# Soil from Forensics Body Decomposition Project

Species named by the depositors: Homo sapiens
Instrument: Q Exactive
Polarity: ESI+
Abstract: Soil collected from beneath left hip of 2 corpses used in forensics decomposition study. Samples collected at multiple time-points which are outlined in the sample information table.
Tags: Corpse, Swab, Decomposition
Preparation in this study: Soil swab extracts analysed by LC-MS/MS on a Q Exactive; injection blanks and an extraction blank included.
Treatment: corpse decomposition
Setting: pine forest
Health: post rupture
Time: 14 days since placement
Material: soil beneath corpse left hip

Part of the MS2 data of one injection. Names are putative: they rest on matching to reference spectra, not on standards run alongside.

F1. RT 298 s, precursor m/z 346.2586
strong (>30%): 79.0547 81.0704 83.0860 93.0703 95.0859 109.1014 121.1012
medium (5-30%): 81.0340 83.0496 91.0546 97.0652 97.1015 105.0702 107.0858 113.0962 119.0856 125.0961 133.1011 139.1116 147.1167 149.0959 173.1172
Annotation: C18H36NO5+; most likely C18H32O5 as [M+NH4]+. No structure assigned.
Annotated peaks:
79.0547 C6H7+
81.0340 C5H5O+
81.0704 C6H9+
83.0496 C5H7O+
83.0860 C6H11+
91.0546 C7H7+
93.0703 C7H9+
95.0859 C7H11+
97.0652 C6H9O+
97.1015 C7H13+
105.0702 C8H9+
107.0858 C8H11+
109.1014 C8H13+
113.0962 C7H13O+
119.0856 C9H11+
139.1116 C9H15O+
147.1167 C11H15+ (C7H21NO5 lost)
149.0959 C10H13O+ (C8H23NO4 lost)
173.1172 C9H17O3+ (C9H19NO2 lost)

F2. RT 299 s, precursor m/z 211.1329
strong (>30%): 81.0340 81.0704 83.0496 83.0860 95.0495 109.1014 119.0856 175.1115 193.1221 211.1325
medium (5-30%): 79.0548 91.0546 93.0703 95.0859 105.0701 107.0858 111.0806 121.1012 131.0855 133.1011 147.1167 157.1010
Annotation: The ion is C12H19O3+.
Annotated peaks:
79.0548 C6H7+ (C6H12O3 lost)
81.0340 C5H5O+ (C7H14O2 lost)
81.0704 C6H9+ (C6H10O3 lost)
83.0496 C5H7O+ (C7H12O2 lost)
83.0860 C6H11+ (C6H8O3 lost)
91.0546 C7H7+ (C5H12O3 lost)
93.0703 C7H9+ (C5H10O3 lost)
95.0495 C6H7O+ (C6H12O2 lost)
95.0859 C7H11+ (C5H8O3 lost)
105.0701 C8H9+ (C4H10O3 lost)
107.0858 C8H11+ (C4H8O3 lost)
109.1014 C8H13+ (C4H6O3 lost)
111.0806 C7H11O+ (C5H8O2 lost)
119.0856 C9H11+ (C3H8O3 lost)
131.0855 C10H11+ (C2H8O3 lost)
147.1167 C11H15+ (CH2O2 + H2O lost)
157.1010 C12H13+ (3 H2O lost)
175.1115 C12H15O+ (2 H2O lost)
193.1221 C12H17O2+ (H2O lost)
211.1325 C12H19O3+ (precursor)

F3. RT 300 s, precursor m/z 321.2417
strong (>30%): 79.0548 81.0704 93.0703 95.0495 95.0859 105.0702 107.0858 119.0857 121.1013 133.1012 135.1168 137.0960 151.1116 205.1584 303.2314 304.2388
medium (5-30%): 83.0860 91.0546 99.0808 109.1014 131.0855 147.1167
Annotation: Formula C20H32O3, ion [M+H]+. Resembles 6-Oxocativic acid (CC1=CC(=O)C2C(C)(C)CCCC2(C)C1CCC(C)CC(=O)O) but not peak for peak; possibly an isomer. The isomer CC1=C(CCC(C)CC(=O)O)C2(C)CCCC(C)(C)C2C(=O)C1 fits about as well.
Annotated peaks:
79.0548 C6H7+
81.0704 C6H9+
83.0860 C6H11+
91.0546 C7H7+
93.0703 C7H9+
95.0859 C7H11+
105.0702 C8H9+
107.0858 C8H11+
109.1014 C8H13+
119.0857 C9H11+
131.0855 C10H11+ (C10H22O3 lost)
135.1168 C10H15+ (C10H18O3 lost)
137.0960 C9H13O+ (C11H20O2 lost)
147.1167 C11H15+ (C9H18O3 lost)
151.1116 C10H15O+ (C10H18O2 lost)
303.2314 C20H31O2+ (H2O lost)

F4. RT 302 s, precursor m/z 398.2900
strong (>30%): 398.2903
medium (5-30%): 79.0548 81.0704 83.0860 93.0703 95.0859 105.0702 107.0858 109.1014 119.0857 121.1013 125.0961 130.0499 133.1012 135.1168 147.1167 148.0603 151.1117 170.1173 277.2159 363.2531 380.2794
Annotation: The ion is C22H40NO5+.
Annotated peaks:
79.0548 C6H7+
81.0704 C6H9+
83.0860 C6H11+
93.0703 C7H9+
95.0859 C7H11+
105.0702 C8H9+
107.0858 C8H11+
109.1014 C8H13+
119.0857 C9H11+
130.0499 C5H8NO3+
135.1168 C10H15+
147.1167 C11H15+
148.0603 C5H10NO4+
151.1117 C10H15O+
170.1173 C9H16NO2+
277.2159 C18H29O2+ (C4H11NO3 lost)
363.2531 C22H35O4+ (H2O + NH3 lost)
380.2794 C22H38NO4+ (H2O lost)
398.2903 C22H40NO5+ (precursor)

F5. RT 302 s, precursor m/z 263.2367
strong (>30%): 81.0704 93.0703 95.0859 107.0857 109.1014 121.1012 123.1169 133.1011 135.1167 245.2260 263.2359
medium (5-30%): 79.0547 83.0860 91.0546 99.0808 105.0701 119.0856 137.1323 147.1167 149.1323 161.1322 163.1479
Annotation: The ion is C18H31O+.
Annotated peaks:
79.0547 C6H7+ (C12H24O lost)
81.0704 C6H9+ (C12H22O lost)
83.0860 C6H11+ (C12H20O lost)
91.0546 C7H7+ (C11H24O lost)
93.0703 C7H9+ (C11H22O lost)
95.0859 C7H11+ (C11H20O lost)
99.0808 C6H11O+ (C12H20 lost)
105.0701 C8H9+ (C10H22O lost)
107.0857 C8H11+ (C10H20O lost)
109.1014 C8H13+ (C10H18O lost)
119.0856 C9H11+ (C9H20O lost)
123.1169 C9H15+ (C9H16O lost)
135.1167 C10H15+ (C8H16O lost)
137.1323 C10H17+ (C8H14O lost)
147.1167 C11H15+ (C7H16O lost)
149.1323 C11H17+ (C7H14O lost)
161.1322 C12H17+ (C6H14O lost)
163.1479 C12H19+ (C6H12O lost)
245.2260 C18H29+ (H2O lost)
263.2359 C18H31O+ (precursor)

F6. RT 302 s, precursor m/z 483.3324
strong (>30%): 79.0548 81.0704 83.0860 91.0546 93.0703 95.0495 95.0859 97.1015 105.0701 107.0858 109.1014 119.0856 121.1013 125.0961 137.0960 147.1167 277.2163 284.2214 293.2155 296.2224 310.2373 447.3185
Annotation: The ion is C27H47O7+.
Annotated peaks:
79.0548 C6H7+
81.0704 C6H9+
83.0860 C6H11+
91.0546 C7H7+
93.0703 C7H9+
95.0495 C6H7O+
95.0859 C7H11+
97.1015 C7H13+
105.0701 C8H9+
107.0858 C8H11+
109.1014 C8H13+
119.0856 C9H11+
137.0960 C9H13O+
147.1167 C11H15+
277.2163 C18H29O2+

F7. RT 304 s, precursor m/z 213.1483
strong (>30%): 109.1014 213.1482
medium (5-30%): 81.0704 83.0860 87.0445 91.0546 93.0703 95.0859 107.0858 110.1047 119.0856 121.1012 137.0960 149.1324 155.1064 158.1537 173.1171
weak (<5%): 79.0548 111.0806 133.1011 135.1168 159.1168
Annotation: The ion is C12H21O3+. May be an in-source fragment.
Annotated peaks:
79.0548 C6H7+ (C6H14O3 lost)
81.0704 C6H9+ (C6H12O3 lost)
83.0860 C6H11+ (C6H10O3 lost)
87.0445 C4H7O2+ (C8H14O lost)
91.0546 C7H7+ (C5H14O3 lost)
93.0703 C7H9+ (C5H12O3 lost)
95.0859 C7H11+ (C5H10O3 lost)
107.0858 C8H11+ (C4H10O3 lost)
109.1014 C8H13+ (C4H8O3 lost)
111.0806 C7H11O+ (C5H10O2 lost)
119.0856 C9H11+ (C3H10O3 lost)
135.1168 C10H15+ (C2H6O3 lost)
137.0960 C9H13O+ (C3H8O2 lost)
149.1324 C11H17+ (CH2O2 + H2O lost)
155.1064 C9H15O2+ (C3H6O lost)
159.1168 C12H15+ (3 H2O lost)
173.1171 C9H17O3+ (C3H4 lost)
213.1482 C12H21O3+ (precursor)

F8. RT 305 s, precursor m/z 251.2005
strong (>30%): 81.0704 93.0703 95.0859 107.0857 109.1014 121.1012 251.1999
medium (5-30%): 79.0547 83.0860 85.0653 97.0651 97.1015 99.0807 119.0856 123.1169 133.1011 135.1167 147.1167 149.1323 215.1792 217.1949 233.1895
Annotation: The ion is C16H27O2+.
Annotated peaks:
79.0547 C6H7+ (C10H20O2 lost)
81.0704 C6H9+ (C10H18O2 lost)
83.0860 C6H11+ (C10H16O2 lost)
85.0653 C5H9O+ (C11H18O lost)
93.0703 C7H9+ (C9H18O2 lost)
95.0859 C7H11+ (C9H16O2 lost)
97.0651 C6H9O+ (C10H18O lost)
97.1015 C7H13+ (C9H14O2 lost)
99.0807 C6H11O+ (C10H16O lost)
107.0857 C8H11+ (C8H16O2 lost)
109.1014 C8H13+ (C8H14O2 lost)
119.0856 C9H11+ (C7H16O2 lost)
123.1169 C9H15+ (C7H12O2 lost)
135.1167 C10H15+ (C6H12O2 lost)
147.1167 C11H15+ (C5H12O2 lost)
149.1323 C11H17+ (C5H10O2 lost)
215.1792 C16H23+ (2 H2O lost)
233.1895 C16H25O+ (H2O lost)
251.1999 C16H27O2+ (precursor)

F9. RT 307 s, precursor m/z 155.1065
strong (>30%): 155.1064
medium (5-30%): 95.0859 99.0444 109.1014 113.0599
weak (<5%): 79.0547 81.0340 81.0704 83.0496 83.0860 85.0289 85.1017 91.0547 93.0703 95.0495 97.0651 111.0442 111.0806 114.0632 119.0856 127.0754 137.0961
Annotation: The ion is C9H15O2+.
Annotated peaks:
79.0547 C6H7+ (C3H8O2 lost)
81.0340 C5H5O+ (C4H10O lost)
81.0704 C6H9+ (C3H6O2 lost)
83.0496 C5H7O+ (C4H8O lost)
83.0860 C6H11+ (C3H4O2 lost)
85.0289 C4H5O2+ (C5H10 lost)
85.1017 C6H13+ (C3H2O2 lost)
91.0547 C7H7+ (C2H8O2 lost)
93.0703 C7H9+ (C2H6O2 lost)
95.0495 C6H7O+ (C3H8O lost)
95.0859 C7H11+ (C2H4O2 lost)
97.0651 C6H9O+ (C3H6O lost)
99.0444 C5H7O2+ (C4H8 lost)
109.1014 C8H13+ (CH2O2 lost)
111.0442 C6H7O2+ (C3H8 lost)
111.0806 C7H11O+ (C2H4O lost)
113.0599 C6H9O2+ (C3H6 lost)
119.0856 C9H11+ (2 H2O lost)
127.0754 C7H11O2+ (C2H4 lost)
137.0961 C9H13O+ (H2O lost)
155.1064 C9H15O2+ (precursor)

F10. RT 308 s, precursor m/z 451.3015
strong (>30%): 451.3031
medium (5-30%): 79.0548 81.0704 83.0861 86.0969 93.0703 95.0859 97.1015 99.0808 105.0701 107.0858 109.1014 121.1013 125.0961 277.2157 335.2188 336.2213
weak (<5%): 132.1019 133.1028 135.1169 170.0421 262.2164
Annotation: The ion is C21H43N2O8+. This ion alone may not settle the call.
Annotated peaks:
79.0548 C6H7+
81.0704 C6H9+
83.0861 C6H11+
86.0969 C5H12N+
93.0703 C7H9+
95.0859 C7H11+
97.1015 C7H13+
99.0808 C6H11O+
105.0701 C8H9+
107.0858 C8H11+
109.1014 C8H13+
132.1019 C6H14NO2+
135.1169 C10H15+
277.2157 C18H29O2+ (C3H14N2O6 lost)
335.2188 C15H31N2O6+ (C6H12O2 lost)
451.3031 C21H43N2O8+ (precursor)

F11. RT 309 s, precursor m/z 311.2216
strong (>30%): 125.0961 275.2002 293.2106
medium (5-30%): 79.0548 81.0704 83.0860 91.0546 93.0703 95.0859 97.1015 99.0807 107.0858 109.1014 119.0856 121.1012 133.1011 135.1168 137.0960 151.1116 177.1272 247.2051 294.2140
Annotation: The ion is C18H31O4+.
Annotated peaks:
79.0548 C6H7+
81.0704 C6H9+
83.0860 C6H11+
91.0546 C7H7+
93.0703 C7H9+
95.0859 C7H11+
97.1015 C7H13+
99.0807 C6H11O+
107.0858 C8H11+
109.1014 C8H13+
119.0856 C9H11+ (C9H20O4 lost)
135.1168 C10H15+ (C8H16O4 lost)
137.0960 C9H13O+ (C9H18O3 lost)
151.1116 C10H15O+ (C8H16O3 lost)
177.1272 C12H17O+ (C6H14O3 lost)
247.2051 C17H27O+ (CH2O2 + H2O lost)
275.2002 C18H27O2+ (2 H2O lost)
293.2106 C18H29O3+ (H2O lost)

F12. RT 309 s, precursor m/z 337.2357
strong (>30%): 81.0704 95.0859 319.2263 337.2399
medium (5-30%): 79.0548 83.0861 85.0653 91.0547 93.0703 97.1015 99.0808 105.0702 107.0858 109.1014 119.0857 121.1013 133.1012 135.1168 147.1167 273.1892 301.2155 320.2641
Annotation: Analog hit: FA 18:2;O3 | [M+H-2H2O]+ | delta +44.0262 | +C2H4O. 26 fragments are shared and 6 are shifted. That gives C20H33O4+. Treat the relationship as a lead only.
Annotated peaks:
79.0548 C6H7+
81.0704 C6H9+
83.0861 C6H11+
91.0547 C7H7+
93.0703 C7H9+
95.0859 C7H11+
97.1015 C7H13+
99.0808 C6H11O+
105.0702 C8H9+
107.0858 C8H11+
109.1014 C8H13+
119.0857 C9H11+
135.1168 C10H15+
147.1167 C11H15+ (C9H18O4 lost)
301.2155 C20H29O2+ (2 H2O lost)
319.2263 C20H31O3+ (H2O lost)
337.2399 C20H33O4+ (precursor)

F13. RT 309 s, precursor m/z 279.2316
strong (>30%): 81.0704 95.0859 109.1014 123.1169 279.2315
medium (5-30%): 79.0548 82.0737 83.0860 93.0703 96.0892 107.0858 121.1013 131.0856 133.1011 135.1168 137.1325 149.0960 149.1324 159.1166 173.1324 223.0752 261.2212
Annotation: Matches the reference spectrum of FA 18:3: C18H30O2, ion [M+H]+.
Annotated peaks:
79.0548 C6H7+
81.0704 C6H9+ (C12H22O2 lost)
83.0860 C6H11+ (C12H20O2 lost)
93.0703 C7H9+ (C11H22O2 lost)
95.0859 C7H11+ (C11H20O2 lost)
107.0858 C8H11+ (C10H20O2 lost)
109.1014 C8H13+ (C10H18O2 lost)
123.1169 C9H15+ (C9H16O2 lost)
131.0856 C10H11+ (C8H20O2 lost)
135.1168 C10H15+ (C8H16O2 lost)
137.1325 C10H17+ (C8H14O2 lost)
149.0960 C10H13O+ (C8H18O lost)
149.1324 C11H17+ (C7H14O2 lost)
261.2212 C18H29O+ (H2O lost)
279.2315 C18H31O2+ (precursor)

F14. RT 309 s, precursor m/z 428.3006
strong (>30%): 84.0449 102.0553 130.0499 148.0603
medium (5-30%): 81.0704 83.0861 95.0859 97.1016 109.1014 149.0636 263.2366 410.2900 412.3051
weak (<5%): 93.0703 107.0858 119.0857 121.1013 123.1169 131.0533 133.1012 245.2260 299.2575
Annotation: C23H42NO6+; most likely C23H41NO6 as [M+H]+. No structure assigned.
Annotated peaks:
81.0704 C6H9+
83.0861 C6H11+
84.0449 C4H6NO+
93.0703 C7H9+
95.0859 C7H11+
97.1016 C7H13+
102.0553 C4H8NO2+
109.1014 C8H13+
123.1169 C9H15+
130.0499 C5H8NO3+
148.0603 C5H10NO4+
245.2260 C18H29+ (C5H13NO6 lost)
263.2366 C18H31O+ (C5H11NO5 lost)
410.2900 C23H40NO5+ (H2O lost)

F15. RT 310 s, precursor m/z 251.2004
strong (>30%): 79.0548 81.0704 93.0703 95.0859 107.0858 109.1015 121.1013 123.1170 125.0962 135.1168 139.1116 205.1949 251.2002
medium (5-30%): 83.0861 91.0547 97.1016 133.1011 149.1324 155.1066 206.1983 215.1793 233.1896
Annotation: The ion is C16H27O2+.
Annotated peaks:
79.0548 C6H7+ (C10H20O2 lost)
81.0704 C6H9+ (C10H18O2 lost)
83.0861 C6H11+ (C10H16O2 lost)
91.0547 C7H7+ (C9H20O2 lost)
93.0703 C7H9+ (C9H18O2 lost)
95.0859 C7H11+ (C9H16O2 lost)
97.1016 C7H13+ (C9H14O2 lost)
107.0858 C8H11+ (C8H16O2 lost)
109.1015 C8H13+ (C8H14O2 lost)
123.1170 C9H15+ (C7H12O2 lost)
135.1168 C10H15+ (C6H12O2 lost)
139.1116 C9H15O+ (C7H12O lost)
149.1324 C11H17+ (C5H10O2 lost)
155.1066 C9H15O2+ (C7H12 lost)
205.1949 C15H25+ (CH2O2 lost)
215.1793 C16H23+ (2 H2O lost)
233.1896 C16H25O+ (H2O lost)
251.2002 C16H27O2+ (precursor)

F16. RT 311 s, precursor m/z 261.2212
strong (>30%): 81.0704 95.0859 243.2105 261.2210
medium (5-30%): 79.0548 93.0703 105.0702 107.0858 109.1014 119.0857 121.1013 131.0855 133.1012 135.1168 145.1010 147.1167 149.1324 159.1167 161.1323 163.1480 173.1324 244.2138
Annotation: The ion is C18H29O+. Class: Fatty Acyls.
Annotated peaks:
79.0548 C6H7+ (C12H22O lost)
81.0704 C6H9+ (C12H20O lost)
93.0703 C7H9+ (C11H20O lost)
95.0859 C7H11+ (C11H18O lost)
105.0702 C8H9+ (C10H20O lost)
107.0858 C8H11+ (C10H18O lost)
109.1014 C8H13+ (C10H16O lost)
119.0857 C9H11+ (C9H18O lost)
131.0855 C10H11+ (C8H18O lost)
135.1168 C10H15+ (C8H14O lost)
145.1010 C11H13+ (C7H16O lost)
147.1167 C11H15+ (C7H14O lost)
149.1324 C11H17+ (C7H12O lost)
159.1167 C12H15+ (C6H14O lost)
161.1323 C12H17+ (C6H12O lost)
163.1480 C12H19+ (C6H10O lost)
173.1324 C13H17+ (C5H12O lost)
243.2105 C18H27+ (H2O lost)
261.2210 C18H29O+ (precursor)

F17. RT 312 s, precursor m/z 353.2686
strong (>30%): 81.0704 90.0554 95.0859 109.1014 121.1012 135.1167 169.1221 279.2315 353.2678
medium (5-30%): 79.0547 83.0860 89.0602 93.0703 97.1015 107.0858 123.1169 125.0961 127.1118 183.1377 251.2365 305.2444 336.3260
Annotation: The ion is C21H37O4+.
Annotated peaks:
79.0547 C6H7+
81.0704 C6H9+
83.0860 C6H11+
93.0703 C7H9+
95.0859 C7H11+
97.1015 C7H13+
107.0858 C8H11+
109.1014 C8H13+
123.1169 C9H15+
127.1118 C8H15O+
135.1167 C10H15+
169.1221 C10H17O2+ (C11H20O2 lost)
183.1377 C11H19O2+ (C10H18O2 lost)
251.2365 C17H31O+ (C4H6O3 lost)
279.2315 C18H31O2+ (C3H6O2 lost)
353.2678 C21H37O4+ (precursor)

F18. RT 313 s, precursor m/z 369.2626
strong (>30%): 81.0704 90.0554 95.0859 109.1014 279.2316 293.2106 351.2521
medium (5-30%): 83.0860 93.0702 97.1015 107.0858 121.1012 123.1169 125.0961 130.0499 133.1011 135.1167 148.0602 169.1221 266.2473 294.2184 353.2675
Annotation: The ion is C21H37O5+.
Annotated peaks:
81.0704 C6H9+
83.0860 C6H11+
93.0702 C7H9+
95.0859 C7H11+
97.1015 C7H13+
107.0858 C8H11+
109.1014 C8H13+
123.1169 C9H15+
135.1167 C10H15+
169.1221 C10H17O2+
279.2316 C18H31O2+ (C3H6O3 lost)
293.2106 C18H29O3+ (C3H8O2 lost)
294.2184 C18H30O3+•
351.2521 C21H35O4+ (H2O lost)

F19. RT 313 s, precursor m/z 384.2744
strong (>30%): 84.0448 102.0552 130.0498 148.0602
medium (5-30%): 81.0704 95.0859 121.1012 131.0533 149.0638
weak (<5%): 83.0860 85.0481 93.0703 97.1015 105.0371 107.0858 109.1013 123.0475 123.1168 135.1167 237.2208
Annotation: FA 16:1 amide of glutamic acid, C21H37NO5, [M+H]+ (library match).
Annotated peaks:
81.0704 C6H9+
83.0860 C6H11+
84.0448 C4H6NO+
93.0703 C7H9+
95.0859 C7H11+
97.1015 C7H13+
102.0552 C4H8NO2+
107.0858 C8H11+
109.1013 C8H13+
123.1168 C9H15+
130.0498 C5H8NO3+
135.1167 C10H15+
148.0602 C5H10NO4+
237.2208 C16H29O+ (C5H9NO4 lost)

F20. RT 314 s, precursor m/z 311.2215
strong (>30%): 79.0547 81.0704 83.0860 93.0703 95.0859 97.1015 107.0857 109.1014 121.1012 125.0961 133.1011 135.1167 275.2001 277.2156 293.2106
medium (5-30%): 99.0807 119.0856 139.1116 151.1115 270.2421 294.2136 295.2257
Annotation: The ion is C18H31O4+.
Annotated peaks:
79.0547 C6H7+
81.0704 C6H9+
83.0860 C6H11+
93.0703 C7H9+
95.0859 C7H11+
97.1015 C7H13+
99.0807 C6H11O+
107.0857 C8H11+
109.1014 C8H13+
119.0856 C9H11+ (C9H20O4 lost)
135.1167 C10H15+ (C8H16O4 lost)
139.1116 C9H15O+ (C9H16O3 lost)
151.1115 C10H15O+ (C8H16O3 lost)
275.2001 C18H27O2+ (2 H2O lost)
293.2106 C18H29O3+ (H2O lost)
